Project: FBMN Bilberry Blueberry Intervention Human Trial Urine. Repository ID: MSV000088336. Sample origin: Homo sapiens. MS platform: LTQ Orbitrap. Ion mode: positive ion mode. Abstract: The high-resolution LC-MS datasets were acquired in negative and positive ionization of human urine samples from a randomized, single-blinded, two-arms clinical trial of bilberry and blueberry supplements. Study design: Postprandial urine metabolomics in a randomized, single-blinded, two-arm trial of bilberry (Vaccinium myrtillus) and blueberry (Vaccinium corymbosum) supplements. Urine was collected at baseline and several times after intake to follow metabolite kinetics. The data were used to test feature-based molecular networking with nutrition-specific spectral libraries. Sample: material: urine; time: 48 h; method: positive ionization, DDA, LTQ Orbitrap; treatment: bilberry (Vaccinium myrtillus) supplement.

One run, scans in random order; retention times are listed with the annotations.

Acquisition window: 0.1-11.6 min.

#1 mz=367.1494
144.080   10 C10H10N+
156.081   2
173.107   2
188.070   10
201.102   3
202.086   11
205.097   10 C11H13N2O2+
215.081   6
229.097   88 C13H13N2O2+
230.081   22 C13H12NO3+
247.107   100 C13H15N2O3+
254.081   12
258.112   3
271.108   26
276.123   9
283.108   3
294.134   2
296.092   9
301.118   5
313.118   8
314.102   6
331.129   23 C17H19N2O5+ (2 H2O lost)
332.113   9 C17H18NO6+ (H2O + NH3 lost)
349.139   29 C17H21N2O6+ (H2O lost)
350.123   17 C17H20NO7+ (NH3 lost)
-> Tentative: Tryptophan 2-C-mannoside (C17H22N2O7, [M+H]+), NC(Cc1c(C2OC(CO)C(O)C(O)C2O)[nH]c2ccccc12)C(=O)O, or a close isomer. (Indoles and derivatives). Retention 1.9 min.

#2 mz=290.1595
85.028   18 C4H5O2+
101.023   56 C4H5O3+
129.054   100 C6H9O3+
144.101   6 C7H14NO2+
147.065   32 C6H11O4+
185.044   19
231.086   78 C10H15O6+ (C3H9N lost)
-> Composition C13H24NO6+; not identified further. Estimated probability 1.00. Retention 3.8 min.

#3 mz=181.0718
96.055   3 C4H6N3+ (C3H3NO2 lost)
106.036   3
108.055   4 C5H6N3+ (C2H3NO2 lost)
110.071   10 C5H8N3+ (C2HNO2 lost)
124.050   3
135.066   7 C6H7N4+ (CH2O2 lost)
137.082   100 C6H9N4+ (CO2 lost)
138.066   37 C6H8N3O+ (HNCO lost)
143.038   3
163.061   96 C7H7N4O+ (H2O lost)
181.071   51 precursor
-> Theobromine, C7H8N4O2, [M+H]+, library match (level 2). SMILES Cn1cnc2c1c(O)nc(=O)n2C Regioisomers cannot be ruled out by MS2. (Organoheterocyclic compounds / Imidazopyrimidines). Retention 2.8 min.

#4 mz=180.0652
105.033   100 C7H5O+ (C2H5NO2 lost)
134.096   10
143.036   13 C9H5NO+•
148.040   23 C8H6NO2+ (CH4O lost)
162.055   27 C9H8NO2+ (H2O lost)
-> Likely formula C9H9NO3 ([M+H]+, ion C9H10NO3+). Estimated probability 0.98. Retention 3.6 min.
Possible structures for C9H9NO3 [M+H]+ (probability): Hippuric acid, O=C(O)CNC(=O)c1ccccc1 (0.48); 4-methoxy-3,4-dihydro-1,3-benzoxazin-2-one, COC1NC(=O)Oc2ccccc21 (0.04); none of these (0.48)

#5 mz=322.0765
130.050   3
240.050   2
258.061   18 C10H12NO7+ (CH2O2 + H2O lost)
276.071   35 C10H14NO8+ (CH2O2 lost)
276.954   2
286.055   52 C11H12NO8+ (2 H2O lost)
304.066   100 C11H14NO9+ (H2O lost)
-> Likely formula C11H15NO10 ([M+H]+, ion C11H16NO10+). Likely class: Carboxylic acids and derivatives. Estimated probability 0.97. Retention 1.3 min.
